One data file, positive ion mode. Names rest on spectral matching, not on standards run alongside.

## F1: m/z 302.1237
# major (20-100%)
70.0652 [C4H8N+] 112.0757 [C6H10NO+] 140.0707 [C7H10NO2+] 158.0812 [C7H12NO3+]
# minor (0-20%)
69.0337 [C4H5O+] 85.0286 116.0710 127.0392 [C6H7O3+] 212.8617 302.1235 [C13H20NO7+ (precursor)]
What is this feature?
The ion is C13H20NO7+. Confidence 1.00. Eluted at 5.0 min. Energy setting: 30.

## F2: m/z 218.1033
# major (20-100%)
93.0700 [C7H9+] 138.1278 [C9H16N+] 218.1034 [C10H20NS2+ (precursor)]
# minor (0-20%)
79.0543 [C6H7+] 81.0699 [C6H9+] 82.0652 [C5H8N+] 95.0856 [C7H11+] 96.0809 [C6H10N+] 121.1013 [C9H13+] 170.0999 [C9H16NS+]
What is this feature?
Ion C10H20NS2+, likely [M+H]+ of C10H19NS2; structure open. Confidence 0.86. Eluted at 5.0 min. Energy setting: 30.

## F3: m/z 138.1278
# major (20-100%)
138.1279 [C9H16N+ (precursor)]
# minor (0-20%)
67.0543 [C5H7+] 72.0809 [C4H10N+] 79.0543 [C6H7+] 81.0700 [C6H9+] 82.0653 [C5H8N+] 93.0701 [C7H9+] 95.0855 [C7H11+] 96.0809 [C6H10N+] 121.1013 [C9H13+]
Which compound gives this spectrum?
The ion is C9H16N+. Confidence 0.98. Eluted at 5.0 min. Energy setting: 30.

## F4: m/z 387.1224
# major (20-100%)
146.0601 [C9H8NO+] 174.0551 [C10H8NO2+] 208.0428 [C10H10NO2S+]
# minor (0-20%)
85.0286 [C4H5O2+] 133.1015 145.0498 161.0962 192.0658 225.1118 352.0853 [C16H18NO6S+]
Annotation?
Ion C16H23N2O7S+, likely [M+NH4]+ of C16H19NO7S; structure open. Confidence 0.99. Eluted at 4.8 min. Energy setting: 30.

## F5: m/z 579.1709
# major (20-100%)
287.0550 [C15H11O6+]
# minor (0-20%)
57.0338 [C3H5O+] 57.0702 71.0492 [C4H7O+] 85.0284 [C4H5O2+] 129.0546 [C6H9O3+] 147.0653 [C6H11O4+] 433.1128 [C21H21O10+]
Which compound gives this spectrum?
C27H30O14, seen as [M+H]+. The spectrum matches Kaempferitrin, CC1OC(Oc2cc(O)c3c(=O)c(OC4OC(C)C(O)C(O)C4O)c(-c4ccc(O)cc4)oc3c2)C(O)C(O)C1O (MSI level 2). Stereochemistry is not determined. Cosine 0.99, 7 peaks. Eluted at 5.0 min. Energy setting: 30.

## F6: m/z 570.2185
# major (20-100%)
137.0599 [C8H9O2+] 177.0547 [C10H9O3+] 201.0548 [C12H9O3+] 219.0654 [C12H11O4+] 325.1071 343.1180 [C19H19O6+] 355.1176
# minor (0-20%)
161.0599 [C10H9O2+] 162.0677 [C10H10O2+•] 337.1073
Identity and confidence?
Ion C26H36NO13+, likely [M+NH4]+ of C26H32O13; structure open. Confidence 0.99. Eluted at 5.0 min. Energy setting: 30.
Ranked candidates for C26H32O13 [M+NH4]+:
- COc1cc(C=CC(=O)O)ccc1OC(CO)C(O)c1ccc(OC2OC(CO)C(O)C(O)C2O)c(OC)c1 (8%)
- COc1cc(C(OC2OC(CO)C(O)C(O)C2O)C(CO)Oc2ccc(C=CC(=O)O)cc2OC)ccc1O (in silico) (5%)
- not listed (87%)

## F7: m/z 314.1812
# major (20-100%)
59.0494 [C3H7O+] 117.0911 [C6H13O2+] 135.1015 [C6H15O3+]
# minor (0-20%)
57.0337 85.0284 [C4H5O2+] 99.0804 145.0492 271.0745
Which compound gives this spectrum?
Ion C12H28NO8+, likely [M+NH4]+ of C12H24O8; structure open. Class: Organooxygen compounds. Confidence 0.99. Eluted at 5.0 min. Energy setting: 30.

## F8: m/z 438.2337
# major (20-100%)
71.0856 [C5H11+] 99.0805 [C6H11O+] 173.1537 [C10H21O2+]
# minor (0-20%)
85.0285 [C4H5O2+] 97.0285 [C5H5O2+] 105.0183 [C3H5O4+] 109.0285 127.0390 [C6H7O3+] 129.1274 [C8H17O+] 145.0498 [C6H9O4+]
Identity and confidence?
Ion C19H36NO10+, likely [M+NH4]+ of C19H32O10; structure open. Confidence 0.98. Eluted at 5.0 min. Energy setting: 30.

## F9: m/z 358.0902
# major (20-100%)
196.0372 [C7H11KNO3+] 358.0898 [C13H21KNO8+ (precursor)]
# minor (0-20%)
214.8442
What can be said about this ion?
Ion C13H21KNO8+, likely [M+K]+ of C13H21NO8; structure open. This ion alone may not settle the call. Confidence 0.93. Eluted at 5.1 min. Energy setting: 30.

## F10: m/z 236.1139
# major (20-100%)
55.0546 [C4H7+] 69.0700 [C5H9+] 79.0543 [C6H7+] 82.0652 [C5H8N+] 93.0700 [C7H9+] 95.0856 [C7H11+] 96.0808 [C6H10N+] 121.1012 [C9H13+] 138.1278 [C9H16N+] 155.0888 [C9H15S+]
Identity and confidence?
Tentative composition C10H22NOS2+. Confidence 0.58. Eluted at 5.0 min. Energy setting: 30.

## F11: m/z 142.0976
# major (20-100%)
60.0447 [C2H6NO+] 83.0604 [C4H7N2+] 96.0807 101.0713 [C4H9N2O+] 125.0712 [C6H9N2O+]
# minor (0-20%)
68.0496 [C4H6N+] 70.0655 [C4H8N+] 84.0447 [C4H6NO+] 124.0588 142.0978 [C6H12N3O+ (precursor)]
Which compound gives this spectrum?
The ion is C6H12N3O+. Confidence 0.98. Eluted at 5.1 min. Energy setting: 30.

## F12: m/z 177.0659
# major (20-100%)
149.0710 [C8H9N2O+] 177.0664 [C9H9N2O2+ (precursor)]
# minor (0-20%)
110.1042 121.0760 122.0601 [C7H8NO+] 131.0600 132.0444 [C8H6NO+] 145.0284 148.0632 150.0552 [C8H8NO2+]
What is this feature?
Ion C9H9N2O2+, likely [M+H]+ of C9H8N2O2; structure open. Confidence 0.93. Eluted at 5.0 min. Energy setting: 30.
Ranked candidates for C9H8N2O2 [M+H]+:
- N-(5-hydroxy-1H-indol-3-yl)formamide, O=CNc1c[nH]c2ccc(O)cc12 (48%)
- N-(4-hydroxy-1H-indol-3-yl)formamide, O=CNc1c[nH]c2cccc(O)c12 (4%)
- not listed (48%)

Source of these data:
Organism or sample type: Arabidopsis thaliana
MS platform: Thermo Q Exactive HF hybrid Orbitrap
Method: HILIC amide, positive mode
Material: plant tissue
Dataset: Arabidopsis Nit1 knockout metabolomics
